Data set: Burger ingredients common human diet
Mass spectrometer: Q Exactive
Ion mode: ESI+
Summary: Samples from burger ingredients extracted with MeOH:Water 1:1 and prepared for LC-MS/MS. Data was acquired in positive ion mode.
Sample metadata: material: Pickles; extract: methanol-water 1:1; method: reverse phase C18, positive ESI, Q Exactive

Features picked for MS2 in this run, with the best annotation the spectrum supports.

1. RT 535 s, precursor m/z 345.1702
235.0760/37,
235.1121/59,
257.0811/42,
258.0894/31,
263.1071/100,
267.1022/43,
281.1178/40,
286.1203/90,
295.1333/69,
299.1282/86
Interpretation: Ion formula C20H25O5+; adduct and structure open. Class: Benzene and substituted derivatives. (p = 1.00).
Peaks: m/z 299.1282 C18H19O4+ (C2H6O lost) | m/z 295.1333 C19H19O3+ (CH6O2 lost) | m/z 286.1203 C17H18O4+• | m/z 281.1178 C18H17O3+ (C2H8O2 lost) | m/z 267.1022 C17H15O3+ (C3H10O2 lost) | m/z 263.1071 C18H15O2+ (C2H10O3 lost) | m/z 258.0894 C15H14O4+• | m/z 257.0811 C15H13O4+ (C5H12O lost) | m/z 235.1121 C17H15O+

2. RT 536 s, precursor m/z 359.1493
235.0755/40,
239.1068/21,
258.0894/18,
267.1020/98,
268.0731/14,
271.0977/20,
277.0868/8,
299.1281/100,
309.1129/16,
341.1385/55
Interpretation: C20H23O6+; most likely C20H22O6 as [M+H]+. No structure assigned. (p = 0.97).
Ranked candidates for C20H22O6 [M+H]+: COc1cc(CC2CO2)cc(-c2cc(CC3CO3)cc(OC)c2O)c1O 0.10 | COc1cc(C=CCO)cc(-c2cc(C=CCO)cc(OC)c2O)c1O 0.10 | other 0.80
Peaks: m/z 341.1385 C20H21O5+ (H2O lost) | m/z 309.1129 C19H17O4+ (CH6O2 lost) | m/z 299.1281 C18H19O4+ (C2H4O2 lost) | m/z 277.0868 C18H13O3+ (C2H10O3 lost) | m/z 271.0977 C16H15O4+ (C4H8O2 lost) | m/z 268.0731 C16H12O4+• | m/z 267.1020 C17H15O3+ (C3H8O3 lost) | m/z 258.0894 C15H14O4+• | m/z 239.1068 C16H15O2+

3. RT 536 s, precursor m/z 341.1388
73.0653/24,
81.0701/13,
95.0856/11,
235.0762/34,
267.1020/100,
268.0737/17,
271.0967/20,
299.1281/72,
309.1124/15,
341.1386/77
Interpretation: Ion formula C20H21O5+; adduct and structure open. (p = 0.99).
Peaks: m/z 341.1386 C20H21O5+ (precursor) | m/z 309.1124 C19H17O4+ (CH4O lost) | m/z 299.1281 C18H19O4+ (C2H2O lost) | m/z 271.0967 C16H15O4+ (C4H6O lost) | m/z 268.0737 C16H12O4+• | m/z 267.1020 C17H15O3+ (C3H6O2 lost) | m/z 235.0762 C16H11O2+ | m/z 95.0856 C7H11+ | m/z 81.0701 C6H9+ | m/z 73.0653 C4H9O+

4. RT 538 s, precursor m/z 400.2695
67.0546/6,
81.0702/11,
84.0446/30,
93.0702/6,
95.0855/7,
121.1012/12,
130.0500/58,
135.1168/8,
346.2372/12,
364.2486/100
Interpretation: Ion formula C21H38NO6+; adduct and structure open. (p = 0.99).
Ranked candidates for C21H37NO6 [M+H]+: O=C(O)C1CCC(=O)N1C(=O)CCCCCCCCCCCCCC(O)CO (in silico) 0.04 | CCCCCCC(O)C(O)CCCCCCCC(=O)N1C(=O)CCC1C(=O)O (in silico) 0.04 | O=C(O)C1CCC(=O)N1C(=O)CCCCCCCCC(O)CCCCCCO (in silico) 0.03 | other 0.89
Peaks: m/z 364.2486 C21H34NO4+ (2 H2O lost) | m/z 346.2372 C21H32NO3+ (3 H2O lost) | m/z 130.0500 C5H8NO3+ | m/z 95.0855 C7H11+ | m/z 93.0702 C7H9+ | m/z 84.0446 C4H6NO+ | m/z 81.0702 C6H9+ | m/z 67.0546 C5H7+

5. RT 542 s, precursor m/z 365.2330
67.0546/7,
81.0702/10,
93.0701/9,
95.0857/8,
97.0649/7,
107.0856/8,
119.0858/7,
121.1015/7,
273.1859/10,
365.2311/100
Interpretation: Ion formula C21H33O5+; adduct and structure open. (p = 1.00).
Peaks: m/z 365.2311 C21H33O5+ (precursor) | m/z 273.1859 C18H25O2+ (C3H8O3 lost) | m/z 119.0858 C9H11+ | m/z 107.0856 C8H11+ | m/z 97.0649 C6H9O+ | m/z 95.0857 C7H11+ | m/z 93.0701 C7H9+ | m/z 81.0702 C6H9+ | m/z 67.0546 C5H7+

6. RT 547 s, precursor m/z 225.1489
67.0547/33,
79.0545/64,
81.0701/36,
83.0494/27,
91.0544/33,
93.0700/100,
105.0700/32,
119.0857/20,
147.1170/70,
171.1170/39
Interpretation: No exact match. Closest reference: Dodecanedioic acid, O=C(O)CCCCCCCCCCC(=O)O ([M+H-H2O]+ 213.1485), shifted by +12.0000 (+C). Ion formula C13H21O3+. The scaffold is a hypothesis.
Peaks: m/z 171.1170 C13H15+ (3 H2O lost) | m/z 147.1170 C11H15+ (C2H6O3 lost) | m/z 119.0857 C9H11+ | m/z 105.0700 C8H9+ | m/z 93.0700 C7H9+ | m/z 91.0544 C7H7+ | m/z 83.0494 C5H7O+ | m/z 81.0701 C6H9+ | m/z 79.0545 C6H7+ | m/z 67.0547 C5H7+

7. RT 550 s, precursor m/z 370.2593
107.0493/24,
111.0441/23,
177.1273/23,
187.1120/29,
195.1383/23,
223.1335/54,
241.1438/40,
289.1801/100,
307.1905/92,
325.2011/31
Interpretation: Ion formula C20H36NO5+; adduct and structure open. (p = 0.99).
Peaks: m/z 325.2011 C18H29O5+ (C2H7N lost) | m/z 307.1905 C18H27O4+ (C2H9NO lost) | m/z 289.1801 C18H25O3+ (C2H11NO2 lost) | m/z 241.1438 C13H21O4+ | m/z 223.1335 C13H19O3+ | m/z 195.1383 C12H19O2+ | m/z 187.1120 C13H15O+ | m/z 177.1273 C12H17O+ | m/z 111.0441 C6H7O2+ | m/z 107.0493 C7H7O+

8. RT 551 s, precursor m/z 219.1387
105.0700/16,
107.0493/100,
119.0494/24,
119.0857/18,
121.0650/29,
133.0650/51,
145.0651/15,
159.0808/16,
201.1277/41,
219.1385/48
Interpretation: Ion formula C14H19O2+; adduct and structure open. (p = 1.00).
Peaks: m/z 219.1385 C14H19O2+ (precursor) | m/z 201.1277 C14H17O+ (H2O lost) | m/z 159.0808 C11H11O+ (C3H8O lost) | m/z 145.0651 C10H9O+ (C4H10O lost) | m/z 133.0650 C9H9O+ (C5H10O lost) | m/z 121.0650 C8H9O+ (C6H10O lost) | m/z 119.0857 C9H11+ | m/z 119.0494 C8H7O+ | m/z 107.0493 C7H7O+ | m/z 105.0700 C8H9+

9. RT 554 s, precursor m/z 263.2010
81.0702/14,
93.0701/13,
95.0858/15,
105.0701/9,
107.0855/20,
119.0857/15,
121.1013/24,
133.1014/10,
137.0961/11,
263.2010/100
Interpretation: Ion formula C17H27O2+; adduct and structure open. (p = 1.00).
Peaks: m/z 263.2010 C17H27O2+ (precursor) | m/z 137.0961 C9H13O+ | m/z 119.0857 C9H11+ | m/z 107.0855 C8H11+ | m/z 105.0701 C8H9+ | m/z 95.0858 C7H11+ | m/z 93.0701 C7H9+ | m/z 81.0702 C6H9+

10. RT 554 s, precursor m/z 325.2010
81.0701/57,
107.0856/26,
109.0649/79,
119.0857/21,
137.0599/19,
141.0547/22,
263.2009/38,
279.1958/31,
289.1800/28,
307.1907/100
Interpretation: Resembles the [M+H-2H2O]+ spectrum of FA 18:2;O3 (m/z 293.2111); the precursor differs by +O2. Ion formula C18H29O5+. The scaffold is a hypothesis.
Peaks: m/z 307.1907 C18H27O4+ (H2O lost) | m/z 289.1800 C18H25O3+ (2 H2O lost) | m/z 279.1958 C17H27O3+ (CH2O2 lost) | m/z 141.0547 C7H9O3+ | m/z 137.0599 C8H9O2+ | m/z 119.0857 C9H11+ | m/z 109.0649 C7H9O+ | m/z 107.0856 C8H11+ | m/z 81.0701 C6H9+

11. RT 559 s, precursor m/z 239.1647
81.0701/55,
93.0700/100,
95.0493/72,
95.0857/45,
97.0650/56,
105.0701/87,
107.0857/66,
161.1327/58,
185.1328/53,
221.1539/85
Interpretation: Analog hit: FA 18:2;O3 | [M+H-2H2O]+ | delta -54.0470 | -C4H6. That gives C14H23O3+. Treat the relationship as a lead only.
Peaks: m/z 221.1539 C14H21O2+ (H2O lost) | m/z 185.1328 C14H17+ (3 H2O lost) | m/z 161.1327 C12H17+ (C2H6O3 lost) | m/z 107.0857 C8H11+ | m/z 105.0701 C8H9+ | m/z 97.0650 C6H9O+ | m/z 95.0857 C7H11+ | m/z 95.0493 C6H7O+ | m/z 93.0700 C7H9+ | m/z 81.0701 C6H9+

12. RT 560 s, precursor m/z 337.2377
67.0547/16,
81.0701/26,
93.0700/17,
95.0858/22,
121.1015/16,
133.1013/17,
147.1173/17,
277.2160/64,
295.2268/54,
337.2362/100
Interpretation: Ion formula C20H33O4+; adduct and structure open. (p = 1.00).
Peaks: m/z 337.2362 C20H33O4+ (precursor) | m/z 295.2268 C18H31O3+ (C2H2O lost) | m/z 277.2160 C18H29O2+ (C2H4O2 lost) | m/z 147.1173 C11H15+ | m/z 95.0858 C7H11+ | m/z 93.0700 C7H9+ | m/z 81.0701 C6H9+ | m/z 67.0547 C5H7+

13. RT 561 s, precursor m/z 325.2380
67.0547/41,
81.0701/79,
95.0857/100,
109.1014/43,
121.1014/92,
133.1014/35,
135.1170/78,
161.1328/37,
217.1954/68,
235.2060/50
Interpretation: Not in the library, but it fragments like Nephrosteranic acid (CCCCCCCCCCCC1OC(=O)C(C)C1C(=O)O) offset by +26.0157 = +C2H2. Likely C19H32O4, observed as [M+H]+. Suggests C2H2 more (two carbons and a double bond). The formula is firmer than the structure.
Peaks: m/z 235.2060 C16H27O+ (C3H6O3 lost) | m/z 217.1954 C16H25+ | m/z 161.1328 C12H17+ | m/z 109.1014 C8H13+ | m/z 95.0857 C7H11+ | m/z 81.0701 C6H9+ | m/z 67.0547 C5H7+

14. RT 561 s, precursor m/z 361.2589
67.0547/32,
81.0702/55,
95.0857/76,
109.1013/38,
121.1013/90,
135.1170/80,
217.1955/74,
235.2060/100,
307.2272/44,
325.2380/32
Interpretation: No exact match. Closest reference: Acaranoic acid, CCCCCCCCCCC1CC(C(=O)O)C(C)C(=O)O1 ([M+CH3OH+H]+ 331.2479), shifted by +30.0106 (+CH2O). Ion C19H37O6+, neutral C18H32O5. The scaffold is a hypothesis.
Peaks: m/z 325.2380 C19H33O4+ (2 H2O lost) | m/z 307.2272 C19H31O3+ (3 H2O lost) | m/z 235.2060 C16H27O+ | m/z 217.1955 C16H25+ | m/z 109.1013 C8H13+ | m/z 95.0857 C7H11+ | m/z 81.0702 C6H9+ | m/z 67.0547 C5H7+

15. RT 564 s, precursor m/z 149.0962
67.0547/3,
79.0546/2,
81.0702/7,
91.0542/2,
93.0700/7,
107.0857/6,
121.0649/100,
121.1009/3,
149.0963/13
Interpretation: Ion formula C10H13O+; adduct and structure open. (p = 1.00).
Peaks: m/z 149.0963 C10H13O+ (precursor) | m/z 121.0649 C8H9O+ (C2H4 lost) | m/z 107.0857 C8H11+ (C2H2O lost) | m/z 93.0700 C7H9+ (C3H4O lost) | m/z 81.0702 C6H9+ (C4H4O lost)

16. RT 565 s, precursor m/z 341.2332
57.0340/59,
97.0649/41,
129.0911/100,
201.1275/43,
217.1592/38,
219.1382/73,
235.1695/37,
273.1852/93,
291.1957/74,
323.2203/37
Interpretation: Ion formula C19H33O5+; adduct and structure open. (p = 0.96).
Peaks: m/z 291.1957 C18H27O3+ (CH6O2 lost) | m/z 273.1852 C18H25O2+ (CH8O3 lost) | m/z 235.1695 C15H23O2+ | m/z 129.0911 C7H13O2+ | m/z 97.0649 C6H9O+ | m/z 57.0340 C3H5O+

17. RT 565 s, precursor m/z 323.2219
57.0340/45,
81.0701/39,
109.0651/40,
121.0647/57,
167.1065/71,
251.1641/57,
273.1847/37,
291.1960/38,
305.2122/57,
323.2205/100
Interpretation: Ion formula C19H31O4+; adduct and structure open. (p = 1.00) Possibly an in-source product of 16.
Peaks: m/z 323.2205 C19H31O4+ (precursor) | m/z 305.2122 C19H29O3+ (H2O lost) | m/z 291.1960 C18H27O3+ (CH4O lost) | m/z 273.1847 C18H25O2+ (CH6O2 lost) | m/z 251.1641 C15H23O3+ (C4H8O lost) | m/z 167.1065 C10H15O2+ | m/z 121.0647 C8H9O+ | m/z 109.0651 C7H9O+ | m/z 81.0701 C6H9+ | m/z 57.0340 C3H5O+

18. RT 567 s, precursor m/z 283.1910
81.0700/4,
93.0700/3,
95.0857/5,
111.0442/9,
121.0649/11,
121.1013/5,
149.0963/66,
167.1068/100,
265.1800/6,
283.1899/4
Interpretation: C16H27O4+; most likely C16H26O4 as [M+H]+. No structure assigned. (p = 0.82).
Ranked candidates for C16H26O4 [M+H]+: (3,5-dihydroxy-1-adamantyl) 2,2-dimethylbutanoate, CCC(C)(C)C(=O)OC12CC3CC(O)(CC(O)(C3)C1)C2 0.27 | (3,5-dihydroxy-1-adamantyl) 2,3-dimethylbutanoate, CC(C)C(C)C(=O)OC12CC3CC(O)(CC(O)(C3)C1)C2 0.07 | (3,5-dihydroxy-1-adamantyl) 2-methylpentanoate, CCCC(C)C(=O)OC12CC3CC(O)(CC(O)(C3)C1)C2 0.05 | (2,3-dihydroxy-1-adamantyl) 2,2-dimethylbutanoate, CCC(C)(C)C(=O)OC12CC3CC(CC(O)(C3)C1O)C2 0.05 | other 0.56
Peaks: m/z 283.1899 C16H27O4+ (precursor) | m/z 265.1800 C16H25O3+ (H2O lost) | m/z 167.1068 C10H15O2+ | m/z 149.0963 C10H13O+ | m/z 121.0649 C8H9O+ | m/z 111.0442 C6H7O2+ | m/z 95.0857 C7H11+ | m/z 81.0700 C6H9+

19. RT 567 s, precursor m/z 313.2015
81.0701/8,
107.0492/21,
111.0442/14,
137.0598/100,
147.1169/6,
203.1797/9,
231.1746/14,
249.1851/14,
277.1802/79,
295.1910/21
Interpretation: C17H29O5+; most likely C17H28O5 as [M+H]+. No structure assigned. (p = 0.95).
Ranked candidates for C17H28O5 [M+H]+: 11-(2-hydroxy-3,4-dimethyl-5-oxofuran-2-yl)undecanoic acid, CC1=C(C)C(O)(CCCCCCCCCCC(=O)O)OC1=O 0.46 | other 0.54
Peaks: m/z 295.1910 C17H27O4+ (H2O lost) | m/z 277.1802 C17H25O3+ (2 H2O lost) | m/z 249.1851 C16H25O2+ (CH2O2 + H2O lost) | m/z 231.1746 C16H23O+ (CH6O4 lost) | m/z 203.1797 C15H23+ | m/z 147.1169 C11H15+ | m/z 137.0598 C8H9O2+ | m/z 111.0442 C6H7O2+ | m/z 107.0492 C7H7O+ | m/z 81.0701 C6H9+

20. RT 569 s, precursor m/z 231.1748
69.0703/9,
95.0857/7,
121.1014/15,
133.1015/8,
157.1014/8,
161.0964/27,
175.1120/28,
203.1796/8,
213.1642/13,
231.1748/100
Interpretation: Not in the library, but it fragments like Nootkatone (C=C(C)C1CCC2=CC(=O)CC(C)C2(C)C1) offset by +12.0000 = +C. Likely C16H22O, observed as [M+H]+. The link is tentative.
Peaks: m/z 231.1748 C16H23O+ (precursor) | m/z 213.1642 C16H21+ (H2O lost) | m/z 203.1796 C15H23+ (CO lost) | m/z 175.1120 C12H15O+ (C4H8 lost) | m/z 161.0964 C11H13O+ (C5H10 lost) | m/z 157.1014 C12H13+ (C4H10O lost) | m/z 95.0857 C7H11+ | m/z 69.0703 C5H9+

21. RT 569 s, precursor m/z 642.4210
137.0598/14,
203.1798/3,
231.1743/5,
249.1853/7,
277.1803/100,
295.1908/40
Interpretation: Ion formula C34H60NO10+; adduct and structure open. Another ion of the same compound would help confirm this. (p = 0.90).
Peaks: m/z 295.1908 C17H27O4+ | m/z 277.1803 C17H25O3+ | m/z 249.1853 C16H25O2+ | m/z 231.1743 C16H23O+ | m/z 137.0598 C8H9O2+

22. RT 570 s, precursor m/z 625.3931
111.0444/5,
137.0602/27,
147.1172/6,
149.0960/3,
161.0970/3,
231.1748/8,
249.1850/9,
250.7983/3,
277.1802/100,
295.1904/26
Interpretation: Ion formula C34H57O10+; adduct and structure open. (p = 0.98).
Ranked candidates for C17H28O5 [2M+H]+: 11-(2-hydroxy-3,4-dimethyl-5-oxofuran-2-yl)undecanoic acid, CC1=C(C)C(O)(CCCCCCCCCCC(=O)O)OC1=O 0.30 | CCCCCCCCCCC(O)C1OC(=O)C(C)=C1C(=O)O (in silico) 0.04 | other 0.66
Peaks: m/z 295.1904 C17H27O4+ | m/z 277.1802 C17H25O3+ | m/z 249.1850 C16H25O2+ | m/z 231.1748 C16H23O+ | m/z 147.1172 C11H15+ | m/z 137.0602 C8H9O2+ | m/z 111.0444 C6H7O2+

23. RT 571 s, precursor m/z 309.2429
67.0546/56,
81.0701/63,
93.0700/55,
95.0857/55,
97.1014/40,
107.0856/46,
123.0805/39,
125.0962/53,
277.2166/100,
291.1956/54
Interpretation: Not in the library, but it fragments like FA 18:3;O offset by +14.0157 = +CH2. That gives C19H32O3 ([M+H]+). Likely change: one more CH2 (methylated form or homolog). The formula is firmer than the structure.
Peaks: m/z 277.2166 C18H29O2+ (CH4O lost) | m/z 125.0962 C8H13O+ | m/z 123.0805 C8H11O+ | m/z 107.0856 C8H11+ | m/z 97.1014 C7H13+ | m/z 95.0857 C7H11+ | m/z 93.0700 C7H9+ | m/z 81.0701 C6H9+ | m/z 67.0546 C5H7+

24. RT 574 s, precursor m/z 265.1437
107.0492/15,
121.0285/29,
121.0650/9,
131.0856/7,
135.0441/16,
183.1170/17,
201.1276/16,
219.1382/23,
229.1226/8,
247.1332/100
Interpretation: Ion formula C15H21O4+; adduct and structure open. (p = 1.00).
Peaks: m/z 247.1332 C15H19O3+ (H2O lost) | m/z 229.1226 C15H17O2+ (2 H2O lost) | m/z 219.1382 C14H19O2+ (CH2O2 lost) | m/z 201.1276 C14H17O+ (CH2O2 + H2O lost) | m/z 183.1170 C14H15+ (CH6O4 lost) | m/z 135.0441 C8H7O2+ | m/z 131.0856 C10H11+ | m/z 121.0650 C8H9O+ | m/z 121.0285 C7H5O2+ | m/z 107.0492 C7H7O+

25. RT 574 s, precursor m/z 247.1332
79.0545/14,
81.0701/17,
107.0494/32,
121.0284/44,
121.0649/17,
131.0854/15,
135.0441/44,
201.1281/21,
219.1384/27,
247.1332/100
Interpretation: Tentative composition C15H19O3+. (p = 0.85) Co-elutes with 24, which gives this ion as a fragment: possibly formed in the source.
Peaks: m/z 247.1332 C15H19O3+ (precursor) | m/z 219.1384 C14H19O2+ (CO lost) | m/z 201.1281 C14H17O+ (CH2O2 lost) | m/z 135.0441 C8H7O2+ | m/z 131.0854 C10H11+ | m/z 121.0649 C8H9O+ | m/z 121.0284 C7H5O2+ | m/z 107.0494 C7H7O+ | m/z 81.0701 C6H9+ | m/z 79.0545 C6H7+

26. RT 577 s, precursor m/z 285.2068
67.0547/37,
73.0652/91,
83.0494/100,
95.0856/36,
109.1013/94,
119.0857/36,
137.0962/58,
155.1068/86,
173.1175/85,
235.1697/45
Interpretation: Ion formula C16H29O4+; adduct and structure open. (p = 0.99).
Peaks: m/z 235.1697 C15H23O2+ (CH6O2 lost) | m/z 173.1175 C9H17O3+ | m/z 155.1068 C9H15O2+ | m/z 137.0962 C9H13O+ | m/z 119.0857 C9H11+ | m/z 109.1013 C8H13+ | m/z 95.0856 C7H11+ | m/z 83.0494 C5H7O+ | m/z 73.0652 C4H9O+ | m/z 67.0547 C5H7+

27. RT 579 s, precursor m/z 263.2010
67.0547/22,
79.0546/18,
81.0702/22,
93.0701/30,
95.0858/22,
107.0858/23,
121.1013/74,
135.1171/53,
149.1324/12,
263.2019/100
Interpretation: Ion formula C17H27O2+; adduct and structure open. (p = 1.00).
Peaks: m/z 263.2019 C17H27O2+ (precursor) | m/z 149.1324 C11H17+ | m/z 107.0858 C8H11+ | m/z 95.0858 C7H11+ | m/z 93.0701 C7H9+ | m/z 81.0702 C6H9+ | m/z 79.0546 C6H7+ | m/z 67.0547 C5H7+

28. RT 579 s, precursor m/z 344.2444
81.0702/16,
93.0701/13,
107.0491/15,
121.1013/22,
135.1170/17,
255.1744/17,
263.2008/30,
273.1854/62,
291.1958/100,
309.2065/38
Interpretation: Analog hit: alprostadil | CCCCCC(O)C=CC1C(O)CC(=O)C1CCCCCCC(=O)O | [M+NH4]+ | delta -28.0313 | -C2H4. That gives C18H30O5 ([M+NH4]+). The formula is firmer than the structure.
Peaks: m/z 309.2065 C18H29O4+ (H2O + NH3 lost) | m/z 291.1958 C18H27O3+ (2 H2O + NH3 lost) | m/z 273.1854 C18H25O2+ (H9NO3 lost) | m/z 263.2008 C17H27O2+ (CH7NO3 lost) | m/z 255.1744 C18H23O+ (H11NO4 lost) | m/z 93.0701 C7H9+ | m/z 81.0702 C6H9+

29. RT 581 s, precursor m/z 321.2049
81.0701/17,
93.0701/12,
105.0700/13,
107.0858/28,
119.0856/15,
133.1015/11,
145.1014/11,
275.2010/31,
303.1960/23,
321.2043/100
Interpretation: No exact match. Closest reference: FA 18:2;O3 ([M+H-2H2O]+ 293.2111), shifted by +27.9949 (+CO). Ion formula C19H29O4+. Treat the relationship as a lead only.
Peaks: m/z 321.2043 C19H29O4+ (precursor) | m/z 303.1960 C19H27O3+ (H2O lost) | m/z 275.2010 C18H27O2+ (CH2O2 lost) | m/z 145.1014 C11H13+ | m/z 119.0856 C9H11+ | m/z 107.0858 C8H11+ | m/z 105.0700 C8H9+ | m/z 93.0701 C7H9+ | m/z 81.0701 C6H9+

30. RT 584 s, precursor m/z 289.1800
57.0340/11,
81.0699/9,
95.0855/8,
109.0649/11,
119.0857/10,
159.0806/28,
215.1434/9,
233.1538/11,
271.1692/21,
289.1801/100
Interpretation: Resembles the [M+H-2H2O]+ spectrum of FA 18:2;O3 (m/z 293.2111); the precursor differs by -H4. Ion formula C18H25O3+. The scaffold is a hypothesis.
Peaks: m/z 289.1801 C18H25O3+ (precursor) | m/z 271.1692 C18H23O2+ (H2O lost) | m/z 159.0806 C11H11O+ | m/z 119.0857 C9H11+ | m/z 109.0649 C7H9O+ | m/z 95.0855 C7H11+ | m/z 81.0699 C6H9+

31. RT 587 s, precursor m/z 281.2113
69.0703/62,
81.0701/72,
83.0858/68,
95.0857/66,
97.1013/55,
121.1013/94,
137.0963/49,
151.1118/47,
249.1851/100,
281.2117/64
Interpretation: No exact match. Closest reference: FA 18:2;O ([M+H-H2O]+ 279.2319), shifted by +1.9793 (+O -CH2). That gives C17H29O3+. Treat the relationship as a lead only.
Peaks: m/z 281.2117 C17H29O3+ (precursor) | m/z 151.1118 C10H15O+ | m/z 137.0963 C9H13O+ | m/z 97.1013 C7H13+ | m/z 95.0857 C7H11+ | m/z 83.0858 C6H11+ | m/z 81.0701 C6H9+ | m/z 69.0703 C5H9+

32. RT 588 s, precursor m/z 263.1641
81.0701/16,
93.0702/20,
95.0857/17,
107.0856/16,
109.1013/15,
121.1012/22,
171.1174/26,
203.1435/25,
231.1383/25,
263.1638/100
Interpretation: Ion formula C16H23O3+; adduct and structure open. (p = 1.00).
Ranked candidates for C16H24O4 [M+H-H2O]+: CC1CCCC=CC2CC(O)CC2C(O)C=CC(=O)O1 0.10 | other 0.90
Peaks: m/z 263.1638 C16H23O3+ (precursor) | m/z 231.1383 C15H19O2+ (CH4O lost) | m/z 203.1435 C14H19O+ (C2H4O2 lost) | m/z 171.1174 C13H15+ (C3H8O3 lost) | m/z 109.1013 C8H13+ | m/z 107.0856 C8H11+ | m/z 95.0857 C7H11+ | m/z 93.0702 C7H9+ | m/z 81.0701 C6H9+

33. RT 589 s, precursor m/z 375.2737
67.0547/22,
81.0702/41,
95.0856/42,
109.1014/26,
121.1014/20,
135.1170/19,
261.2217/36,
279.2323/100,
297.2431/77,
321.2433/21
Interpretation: C20H39O6+; most likely C20H38O6 as [M+H]+. No structure assigned. Class: Fatty Acyls. (p = 0.99).
Peaks: m/z 321.2433 C20H33O3+ (3 H2O lost) | m/z 297.2431 C18H33O3+ (C2H6O3 lost) | m/z 279.2323 C18H31O2+ (C2H8O4 lost) | m/z 261.2217 C18H29O+ | m/z 109.1014 C8H13+ | m/z 95.0856 C7H11+ | m/z 81.0702 C6H9+ | m/z 67.0547 C5H7+

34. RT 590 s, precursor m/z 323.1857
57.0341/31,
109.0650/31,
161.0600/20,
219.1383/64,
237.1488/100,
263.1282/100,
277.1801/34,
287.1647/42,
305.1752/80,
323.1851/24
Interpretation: Ion formula C18H27O5+; adduct and structure open. (p = 0.99).
Peaks: m/z 323.1851 C18H27O5+ (precursor) | m/z 305.1752 C18H25O4+ (H2O lost) | m/z 287.1647 C18H23O3+ (2 H2O lost) | m/z 277.1801 C17H25O3+ (CH2O2 lost) | m/z 263.1282 C15H19O4+ (C3H8O lost) | m/z 237.1488 C14H21O3+ (C4H6O2 lost) | m/z 219.1383 C14H19O2+ | m/z 161.0600 C10H9O2+ | m/z 109.0650 C7H9O+ | m/z 57.0341 C3H5O+

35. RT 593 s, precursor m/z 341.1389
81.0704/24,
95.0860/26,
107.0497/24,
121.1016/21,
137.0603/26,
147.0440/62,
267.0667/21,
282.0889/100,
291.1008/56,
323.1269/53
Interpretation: Ion formula C20H21O5+; adduct and structure open. (p = 0.95).
Ranked candidates for C20H20O5 [M+H]+: C=CCc1cc(OC)c2oc(-c3ccc(O)c(OC)c3)c(CO)c2c1 (in silico) 0.14 | other 0.86
Peaks: m/z 282.0889 C17H14O4+• | m/z 147.0440 C9H7O2+ | m/z 137.0603 C8H9O2+ | m/z 107.0497 C7H7O+ | m/z 95.0860 C7H11+ | m/z 81.0704 C6H9+

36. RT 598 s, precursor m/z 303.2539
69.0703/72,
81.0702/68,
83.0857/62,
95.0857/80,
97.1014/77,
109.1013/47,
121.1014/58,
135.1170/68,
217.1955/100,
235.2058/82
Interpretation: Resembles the [M+H]+ spectrum of Nephrosteranic acid (CCCCCCCCCCCC1OC(=O)C(C)C1C(=O)O, m/z 299.2217); the precursor differs by +H4. Ion C17H35O4+, neutral C17H34O4. The scaffold is a hypothesis.
Peaks: m/z 235.2058 C16H27O+ (CH8O3 lost) | m/z 217.1955 C16H25+ (CH10O4 lost) | m/z 109.1013 C8H13+ | m/z 97.1014 C7H13+ | m/z 95.0857 C7H11+ | m/z 83.0857 C6H11+ | m/z 81.0702 C6H9+ | m/z 69.0703 C5H9+

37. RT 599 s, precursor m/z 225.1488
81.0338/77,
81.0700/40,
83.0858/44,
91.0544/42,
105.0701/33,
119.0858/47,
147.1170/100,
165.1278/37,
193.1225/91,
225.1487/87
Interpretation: Ion formula C13H21O3+; adduct and structure open. (p = 1.00).
Peaks: m/z 225.1487 C13H21O3+ (precursor) | m/z 193.1225 C12H17O2+ (CH4O lost) | m/z 165.1278 C11H17O+ (C2H4O2 lost) | m/z 147.1170 C11H15+ (C2H6O3 lost) | m/z 119.0858 C9H11+ | m/z 105.0701 C8H9+ | m/z 91.0544 C7H7+ | m/z 83.0858 C6H11+ | m/z 81.0700 C6H9+ | m/z 81.0338 C5H5O+

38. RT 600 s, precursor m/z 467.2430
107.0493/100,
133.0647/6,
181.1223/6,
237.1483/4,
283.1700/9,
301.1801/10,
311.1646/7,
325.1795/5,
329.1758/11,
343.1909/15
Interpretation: The ion is best explained as C28H35O6+.
Peaks: m/z 343.1909 C21H27O4+ | m/z 329.1758 C20H25O4+ | m/z 325.1795 C21H25O3+ | m/z 311.1646 C20H23O3+ | m/z 301.1801 C19H25O3+ | m/z 283.1700 C19H23O2+ | m/z 237.1483 C14H21O3+ | m/z 181.1223 C11H17O2+ | m/z 133.0647 C9H9O+ | m/z 107.0493 C7H7O+
